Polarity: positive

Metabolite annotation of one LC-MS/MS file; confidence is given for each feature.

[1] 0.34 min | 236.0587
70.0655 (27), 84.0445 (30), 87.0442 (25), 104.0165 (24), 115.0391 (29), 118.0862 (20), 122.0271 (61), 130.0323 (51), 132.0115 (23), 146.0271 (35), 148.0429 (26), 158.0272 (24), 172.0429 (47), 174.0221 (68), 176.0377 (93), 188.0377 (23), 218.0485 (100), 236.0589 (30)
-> The ion is C8H14NO5S+. Confidence 0.99.
Fragment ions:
  70.0655: C4H8N+
  84.0445: C4H6NO+
  87.0442: C4H7O2+
  104.0165: C3H6NOS+
  115.0391: C5H7O3+
  118.0862: C5H12NO2+
  122.0271: C3H8NO2S+
  130.0323: C5H8NOS+
  132.0115: C4H6NO2S+
  146.0271: C5H8NO2S+ (C3H6O3 lost)
  148.0429: C5H10NO2S+ (C3H4O3 lost)
  158.0272: C6H8NO2S+ (C2H6O3 lost)
  172.0429: C7H10NO2S+ (CH2O2 + H2O lost)
  174.0221: C6H8NO3S+ (C2H6O2 lost)
  176.0377: C6H10NO3S+ (C2H4O2 lost)
  188.0377: C7H10NO3S+ (CH4O2 lost)
  218.0485: C8H12NO4S+ (H2O lost)
  236.0589: C8H14NO5S+ precursor

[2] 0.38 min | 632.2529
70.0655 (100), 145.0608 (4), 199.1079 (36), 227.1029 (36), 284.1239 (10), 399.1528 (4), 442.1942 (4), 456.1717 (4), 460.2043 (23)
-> Ion C24H38N7O13+, likely [M+H]+ of C24H37N7O13; structure open. Confidence 0.96.
Fragment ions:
  70.0655: C4H8N+
  145.0608: C5H9N2O3+
  199.1079: C9H15N2O3+
  227.1029: C10H15N2O4+
  284.1239: C12H18N3O5+
Structure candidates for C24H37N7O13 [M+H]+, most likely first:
  CC(NC(=O)C(CO)NC(=O)CNC(=O)C(CCC(=O)O)NC(=O)C1CCCN1C(=O)C(CC(=O)O)NC(=O)CN)C(=O)O (in silico), p=18%
  other, p=82%

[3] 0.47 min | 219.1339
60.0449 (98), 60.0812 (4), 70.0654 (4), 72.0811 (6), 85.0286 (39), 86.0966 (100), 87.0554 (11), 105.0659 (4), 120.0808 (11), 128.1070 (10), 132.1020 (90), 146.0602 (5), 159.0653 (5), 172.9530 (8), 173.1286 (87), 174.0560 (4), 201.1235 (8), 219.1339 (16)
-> Level 2: Serylleucine | C9H18N2O4 | [M+H]+ | CC(C)CC(NC(=O)C(N)CO)C(=O)O The spectrum does not separate it from Ser-Ile (CCC(C)C(NC(=O)C(N)CO)C(=O)O). Belongs to Organic acids and derivatives > Carboxylic acids and derivatives.
Fragment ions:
  60.0449: C2H6NO+
  70.0654: C4H8N+
  72.0811: C4H10N+
  86.0966: C5H12N+
  87.0554: C3H7N2O+
  105.0659: C3H9N2O2+
  128.1070: C7H14NO+ (C2H5NO3 lost)
  132.1020: C6H14NO2+ (C3H5NO2 lost)
  173.1286: C8H17N2O2+ (CH2O2 lost)
  201.1235: C9H17N2O3+ (H2O lost)
  219.1339: C9H19N2O4+ precursor

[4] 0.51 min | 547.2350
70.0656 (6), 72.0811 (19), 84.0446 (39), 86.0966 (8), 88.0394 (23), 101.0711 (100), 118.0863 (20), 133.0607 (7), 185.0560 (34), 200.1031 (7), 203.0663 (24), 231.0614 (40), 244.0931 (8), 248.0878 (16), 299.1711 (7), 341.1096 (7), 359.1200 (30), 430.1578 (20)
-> Ion C21H35N6O11+, likely [M+H]+ of C21H34N6O11; structure open. Confidence 0.99.
Fragment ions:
  70.0656: C4H8N+
  72.0811: C4H10N+
  84.0446: C4H6NO+
  86.0966: C5H12N+
  88.0394: C3H6NO2+
  101.0711: C4H9N2O+
  118.0863: C5H12NO2+
  133.0607: C4H9N2O3+
  185.0560: C7H9N2O4+
  200.1031: C8H14N3O3+
  203.0663: C7H11N2O5+
  231.0614: C8H11N2O6+
  244.0931: C9H14N3O5+
  248.0878: C8H14N3O6+
  359.1200: C13H19N4O8+
  430.1578: C16H24N5O9+
Structure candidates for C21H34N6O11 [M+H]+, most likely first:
  CC(NC(=O)C(CCC(N)=O)NC(=O)C(CC(=O)O)NC(=O)C(N)CC(=O)O)C(=O)NC(C(=O)O)C(C)C (in silico), p=17%
  other, p=83%

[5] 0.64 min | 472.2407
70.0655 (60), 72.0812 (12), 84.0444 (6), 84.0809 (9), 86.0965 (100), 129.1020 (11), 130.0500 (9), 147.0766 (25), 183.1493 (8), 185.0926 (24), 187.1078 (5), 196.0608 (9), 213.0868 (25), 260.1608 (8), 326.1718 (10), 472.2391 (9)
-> Ion C20H34N5O8+, likely [M+H]+ of C20H33N5O8; structure open. Confidence 0.99.
Fragment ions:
  70.0655: C4H8N+
  72.0812: C4H10N+
  84.0444: C4H6NO+
  84.0809: C5H10N+
  86.0965: C5H12N+
  129.1020: C6H13N2O+
  130.0500: C5H8NO3+
  147.0766: C5H11N2O3+
  183.1493: C10H19N2O+
  185.0926: C8H13N2O3+
  187.1078: C8H15N2O3+
  196.0608: C9H10NO4+
  213.0868: C9H13N2O4+
  260.1608: C11H22N3O4+
  326.1718: C15H24N3O5+
  472.2391: C20H34N5O8+ precursor
Structure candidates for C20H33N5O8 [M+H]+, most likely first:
  CCC(C)C(NC(=O)C1CCCN1C(=O)C(N)CC(=O)O)C(=O)NC(CCC(N)=O)C(=O)O (in silico), p=11%
  other, p=89%

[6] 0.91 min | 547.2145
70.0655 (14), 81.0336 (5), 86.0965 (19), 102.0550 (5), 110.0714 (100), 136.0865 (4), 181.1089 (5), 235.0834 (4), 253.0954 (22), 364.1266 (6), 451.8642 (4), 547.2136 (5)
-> Ion C24H31N6O9+, likely [M+H]+ of C24H30N6O9; structure open. Confidence 0.97.
Fragment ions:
  70.0655: C4H8N+
  81.0336: C5H5O+
  86.0965: C5H12N+
  102.0550: C4H8NO2+
  110.0714: C5H8N3+
  136.0865: C7H10N3+
  181.1089: C8H13N4O+
  235.0834: C10H11N4O3+
  547.2136: C24H31N6O9+ precursor
Structure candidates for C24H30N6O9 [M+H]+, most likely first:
  NC(Cc1cnc[nH]1)C(=O)NC(CC(=O)O)C(=O)NC(CCC(=O)O)C(=O)NC(Cc1ccccc1)C(=O)O (in silico), p=20%
  other, p=80%

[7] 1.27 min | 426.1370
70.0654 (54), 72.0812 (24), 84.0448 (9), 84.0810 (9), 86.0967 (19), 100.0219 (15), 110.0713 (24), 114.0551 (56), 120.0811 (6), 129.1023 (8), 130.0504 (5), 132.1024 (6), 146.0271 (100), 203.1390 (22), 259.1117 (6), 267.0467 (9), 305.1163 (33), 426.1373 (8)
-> Ion C15H28N3O7S2+, likely [M+H]+ of C15H27N3O7S2; structure open. Confidence 0.94.
Fragment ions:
  70.0654: C4H8N+
  72.0812: C4H10N+
  84.0448: C4H6NO+
  84.0810: C5H10N+
  86.0967: C5H12N+
  100.0219: C4H6NS+
  110.0713: C5H8N3+
  114.0551: C5H8NO2+
  120.0811: C8H10N+
  129.1023: C6H13N2O+
  130.0504: C5H8NO3+
  132.1024: C6H14NO2+
  146.0271: C5H8NO2S+
  203.1390: C9H19N2O3+
  259.1117: C11H19N2O3S+
  267.0467: C8H15N2O4S2+
  305.1163: C12H21N2O5S+
  426.1373: C15H28N3O7S2+ precursor
Structure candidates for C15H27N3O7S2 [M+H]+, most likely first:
  CC(C)CC(NC(=O)C(C)NC(CSSCC(N)C(=O)O)C(=O)O)C(=O)O (in silico), p=11%
  CCC(C)C(NC(=O)C(C)NC(CSSCC(N)C(=O)O)C(=O)O)C(=O)O (in silico), p=3%
  other, p=86%

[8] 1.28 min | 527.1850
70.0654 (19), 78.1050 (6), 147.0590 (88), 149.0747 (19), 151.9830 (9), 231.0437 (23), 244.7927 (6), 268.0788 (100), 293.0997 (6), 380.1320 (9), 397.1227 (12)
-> Ion C19H35N4O9S2+, likely [M+H]+ of C19H34N4O9S2; structure open. Confidence 0.91.
Fragment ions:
  70.0654: C4H8N+
  147.0590: C5H11N2OS+
  149.0747: C5H13N2OS+
  293.0997: C11H21N2O3S2+
  380.1320: C14H26N3O5S2+
Structure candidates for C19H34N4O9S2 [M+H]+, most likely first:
  CC(C)(CO)C(O)C(=O)NCCC(=O)NCCSSCC(NC(=O)CCC(N)C(=O)O)C(=O)O (in silico), p=21%
  other, p=79%

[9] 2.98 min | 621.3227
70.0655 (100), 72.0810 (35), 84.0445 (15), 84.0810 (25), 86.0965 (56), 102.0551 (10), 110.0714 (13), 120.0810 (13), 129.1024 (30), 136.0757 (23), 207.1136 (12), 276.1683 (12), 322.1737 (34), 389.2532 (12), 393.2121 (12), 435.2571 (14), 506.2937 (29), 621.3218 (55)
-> Ion C27H46N6NaO9+, likely [M+Na]+ of C27H46N6O9; structure open. Likely class: Polypeptides. This ion alone may not settle the call. Confidence 0.92.
Fragment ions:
  70.0655: C4H8N+
  72.0810: C4H10N+
  84.0445: C4H6NO+
  84.0810: C5H10N+
  86.0965: C5H12N+
  102.0551: C4H8NO2+
  110.0714: C5H8N3+
  120.0810: C8H10N+
  129.1024: C6H13N2O+
  136.0757: C8H10NO+
  276.1683: C13H23N3NaO2+
  506.2937: C23H41N5NaO6+
  621.3218: C27H46N6NaO9+ precursor

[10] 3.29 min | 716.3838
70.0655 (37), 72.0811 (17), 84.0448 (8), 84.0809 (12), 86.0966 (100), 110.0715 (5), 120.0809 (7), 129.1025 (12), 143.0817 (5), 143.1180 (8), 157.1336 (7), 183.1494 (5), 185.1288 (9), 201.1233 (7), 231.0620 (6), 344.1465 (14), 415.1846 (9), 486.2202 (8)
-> Ion C31H54N7O12+, likely [M+H]+ of C31H53N7O12; structure open. Likely class: Carboxylic acids and derivatives. Confidence 0.95.
Fragment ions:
  70.0655: C4H8N+
  72.0811: C4H10N+
  84.0448: C4H6NO+
  84.0809: C5H10N+
  86.0966: C5H12N+
  110.0715: C5H8N3+
  120.0809: C8H10N+
  129.1025: C6H13N2O+
  143.0817: C6H11N2O2+
  143.1180: C7H15N2O+
  157.1336: C8H17N2O+
  183.1494: C10H19N2O+
  185.1288: C9H17N2O2+
  201.1233: C9H17N2O3+
  486.2202: C20H32N5O9+

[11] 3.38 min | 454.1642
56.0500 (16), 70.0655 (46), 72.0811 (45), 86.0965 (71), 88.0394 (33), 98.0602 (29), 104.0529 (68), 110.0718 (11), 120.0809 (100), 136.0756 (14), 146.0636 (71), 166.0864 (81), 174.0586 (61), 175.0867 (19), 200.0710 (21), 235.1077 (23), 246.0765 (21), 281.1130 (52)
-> Ion C20H28N3O7S+, likely [M+H]+ of C20H27N3O7S; structure open. Likely class: Polypeptides. Confidence 0.99.
Fragment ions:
  56.0500: C3H6N+
  70.0655: C4H8N+
  72.0811: C4H10N+
  86.0965: C5H12N+
  88.0394: C3H6NO2+
  98.0602: C5H8NO+
  104.0529: C4H10NS+
  110.0718: C5H8N3+
  120.0809: C8H10N+
  136.0756: C8H10NO+
  146.0636: C6H12NOS+
  166.0864: C9H12NO2+
  174.0586: C7H12NO2S+
  175.0867: C10H11N2O+
  235.1077: C12H15N2O3+
  281.1130: C13H17N2O5+
Structure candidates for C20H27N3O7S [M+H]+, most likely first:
  CSCCC(NC(C)=O)C(=O)NC(CC(=O)O)C(=O)NC(Cc1ccccc1)C(=O)O (in silico), p=23%
  other, p=77%

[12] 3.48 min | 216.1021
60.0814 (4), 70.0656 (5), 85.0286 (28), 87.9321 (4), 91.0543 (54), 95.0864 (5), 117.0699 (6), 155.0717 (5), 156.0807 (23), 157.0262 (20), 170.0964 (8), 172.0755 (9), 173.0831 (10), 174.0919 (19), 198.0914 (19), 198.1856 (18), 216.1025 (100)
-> The ion is C13H14NO2+. Confidence 0.99.
Fragment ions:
  70.0656: C4H8N+
  85.0286: C4H5O2+
  91.0543: C7H7+
  95.0864: C7H11+
  117.0699: C9H9+ (C4H5NO2 lost)
  156.0807: C11H10N+ (C2H4O2 lost)
  170.0964: C12H12N+ (CH2O2 lost)
  172.0755: C11H10NO+ (C2H4O lost)
  173.0831: C11H11NO+•
  174.0919: C11H12NO+ (C2H2O lost)
  198.0914: C13H12NO+ (H2O lost)
  216.1025: C13H14NO2+ precursor

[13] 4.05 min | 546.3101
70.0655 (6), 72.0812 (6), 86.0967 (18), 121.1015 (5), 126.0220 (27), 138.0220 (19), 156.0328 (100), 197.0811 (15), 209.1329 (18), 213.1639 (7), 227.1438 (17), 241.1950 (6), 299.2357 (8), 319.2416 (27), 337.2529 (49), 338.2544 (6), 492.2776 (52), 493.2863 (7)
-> Ion C27H48NO8S+, likely [M+H]+ of C27H47NO8S; structure open. Confidence 0.94.
Fragment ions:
  70.0655: C4H8N+
  72.0812: C4H10N+
  86.0967: C5H12N+
  121.1015: C9H13+
  126.0220: C2H8NO3S+
  138.0220: C3H8NO3S+
  156.0328: C3H10NO4S+
  197.0811: C10H13O4+
  209.1329: C16H17+
  213.1639: C16H21+
  227.1438: C16H19O+
  241.1950: C18H25+
  319.2416: C24H31+
  337.2529: C24H33O+
  492.2776: C27H42NO5S+ (3 H2O lost)
Structure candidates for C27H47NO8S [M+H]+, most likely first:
  CC(CCC(=O)NC(CO)CS(=O)(=O)O)C1CCC2C3C(O)CC4CC(O)CCC4(C)C3CC(O)C12C, p=45%
  CC(CCC(=O)NCC(O)CS(=O)(=O)O)C1CCC2C3C(O)CC4CC(O)CCC4(C)C3CC(O)C12C (in silico), p=7%
  other, p=48%

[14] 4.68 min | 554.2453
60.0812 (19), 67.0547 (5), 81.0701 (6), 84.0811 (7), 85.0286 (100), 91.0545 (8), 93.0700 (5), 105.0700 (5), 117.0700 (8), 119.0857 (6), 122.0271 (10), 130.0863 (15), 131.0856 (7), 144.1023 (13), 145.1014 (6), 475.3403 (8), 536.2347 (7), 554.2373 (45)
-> Formula only (level 4): ion C23H40NO14+; adduct uncertain.
Fragment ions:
  60.0812: C3H10N+
  67.0547: C5H7+
  81.0701: C6H9+
  84.0811: C5H10N+
  85.0286: C4H5O2+
  91.0545: C7H7+
  93.0700: C7H9+
  105.0700: C8H9+
  117.0700: C9H9+
  119.0857: C9H11+
  130.0863: C6H12NO2+
  131.0856: C10H11+
  144.1023: C7H14NO2+
  145.1014: C11H13+
  536.2347: C23H38NO13+ (H2O lost)

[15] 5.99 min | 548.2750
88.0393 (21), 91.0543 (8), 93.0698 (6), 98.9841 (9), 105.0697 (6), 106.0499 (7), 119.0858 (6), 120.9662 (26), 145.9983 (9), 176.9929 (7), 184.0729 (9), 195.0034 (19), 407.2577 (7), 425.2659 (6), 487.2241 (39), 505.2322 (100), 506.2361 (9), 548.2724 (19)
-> The ion is C27H44NNaO7P+. Likely class: Glycerophospholipids. Confidence 0.96.
Fragment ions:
  88.0393: C3H6NO2+
  91.0543: C7H7+
  93.0698: C7H9+
  105.0697: C8H9+
  106.0499: C3H8NO3+
  119.0858: C9H11+
  145.9983: C2H6NNaO3P+
  176.9929: C3H7NaO5P+
  195.0034: C3H9NaO6P+
  487.2241: C25H37NaO6P+ (C2H7NO lost)
  505.2322: C25H39NaO7P+ (C2H5N lost)
  548.2724: C27H44NNaO7P+ precursor

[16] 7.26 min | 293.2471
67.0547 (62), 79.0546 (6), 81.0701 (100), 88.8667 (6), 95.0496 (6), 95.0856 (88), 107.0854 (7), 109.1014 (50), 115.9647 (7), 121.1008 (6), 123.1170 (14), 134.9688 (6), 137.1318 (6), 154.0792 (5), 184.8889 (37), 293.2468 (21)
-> The ion is C19H33O2+. Likely class: Fatty Acyls. Confidence 1.00.
Fragment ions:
  67.0547: C5H7+
  79.0546: C6H7+
  81.0701: C6H9+
  95.0496: C6H7O+
  95.0856: C7H11+
  107.0854: C8H11+
  109.1014: C8H13+
  121.1008: C9H13+
  123.1170: C9H15+
  137.1318: C10H17+
  293.2468: C19H33O2+ precursor

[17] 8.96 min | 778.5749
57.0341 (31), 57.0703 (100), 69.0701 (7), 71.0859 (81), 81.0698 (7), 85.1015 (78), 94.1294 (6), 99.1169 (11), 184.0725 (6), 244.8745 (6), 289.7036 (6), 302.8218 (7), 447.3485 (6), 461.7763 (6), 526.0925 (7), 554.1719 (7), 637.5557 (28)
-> The ion is C45H81NO7P+. Confidence 0.91.
Fragment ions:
  57.0341: C3H5O+
  57.0703: C4H9+
  69.0701: C5H9+
  71.0859: C5H11+
  81.0698: C6H9+
  85.1015: C6H13+
  99.1169: C7H15+
  447.3485: C28H47O4+
  637.5557: C43H73O3+

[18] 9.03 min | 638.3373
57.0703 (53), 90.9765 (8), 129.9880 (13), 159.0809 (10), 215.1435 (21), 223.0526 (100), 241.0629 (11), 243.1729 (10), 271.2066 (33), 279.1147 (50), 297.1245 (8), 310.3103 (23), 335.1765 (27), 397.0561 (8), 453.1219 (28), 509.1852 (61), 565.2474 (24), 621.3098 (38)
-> The ion is C33H54NO7P2+. Confidence 0.90.
Fragment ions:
  57.0703: C4H9+
  159.0809: C11H11O+
  215.1435: C15H19O+
  223.0526: C11H12O3P+
  241.0629: C11H14O4P+
  271.2066: C19H27O+
  279.1147: C15H20O3P+
  297.1245: C15H22O4P+
  310.3103: C20H40NO+
  335.1765: C19H28O3P+
  453.1219: C21H27O7P2+
  509.1852: C25H35O7P2+
  565.2474: C29H43O7P2+ (C4H11N lost)
  621.3098: C33H51O7P2+ (NH3 lost)
